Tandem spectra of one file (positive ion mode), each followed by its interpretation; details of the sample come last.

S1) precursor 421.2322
(421.2325,39) [C18H39NaO7P+ precursor]; (322.1470,11); (321.1437,85) [C12H27NaO6P+]; (221.0549,48) [C6H15NaO5P+]; (203.0443,18) [C6H13NaO4P+]; (146.9817,100) [C2H5NaO4P+]; (141.0886,6) [C6H14NaO2+]
Likely formula C18H39O7P ([M+Na]+, ion C18H39NaO7P+). RT 1132 s.
Ranked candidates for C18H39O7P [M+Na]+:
  17% Tri(butoxyethyl)phosphate, CCCCOCCOP(=O)(OCCOCCCC)OCCOCCCC
  83% other

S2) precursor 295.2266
(277.2170,29); (249.2212,100) [C17H29O+ (CH2O2 lost)]; (195.1379,86) [C12H19O2+]; (167.1431,39) [C11H19O+]; (151.1481,43) [C11H19+]; (149.1324,40) [C11H17+]; (137.0960,31) [C9H13O+]; (135.1169,45) [C10H15+];
(109.1010,44) [C8H13+]; (57.0697,58) [C4H9+]
Ion formula C18H31O3+; adduct and structure open. RT 1141 s.

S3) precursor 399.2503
(199.0728,100) [C6H16O5P+]; (143.0102,72) [C2H8O5P+]; (142.1225,9); (124.9996,26) [C2H6O4P+]; (101.0958,74) [C6H13O+]; (98.9839,63) [H4O4P+]; (83.0853,59) [C6H11+]; (59.0489,7) [C3H7O+];
(57.0696,74) [C4H9+]; (55.0540,26) [C4H7+]
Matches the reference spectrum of Tri(butoxyethyl)phosphate. Formula C18H39O7P, ion [M+H]+, structure C(COP(=O)(OCCOCCCC)OCCOCCCC)OCCCC. RT 1131 s.

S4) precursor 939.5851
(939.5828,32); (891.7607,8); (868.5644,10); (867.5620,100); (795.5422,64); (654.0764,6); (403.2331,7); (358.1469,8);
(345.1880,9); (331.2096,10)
Not annotated. RT 1138 s.

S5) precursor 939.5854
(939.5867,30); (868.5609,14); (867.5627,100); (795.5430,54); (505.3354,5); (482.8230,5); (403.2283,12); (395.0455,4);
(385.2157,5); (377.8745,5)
No confident match or formula. RT 1137 s.

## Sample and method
Source given for the study: environmental samples
Mass spectrometer: Q Exactive
Preparation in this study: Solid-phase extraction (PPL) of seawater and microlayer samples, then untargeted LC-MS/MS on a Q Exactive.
Material: filter
Setting: seaspray mesocosm
Extract: solid-phase extraction (PPL)
Data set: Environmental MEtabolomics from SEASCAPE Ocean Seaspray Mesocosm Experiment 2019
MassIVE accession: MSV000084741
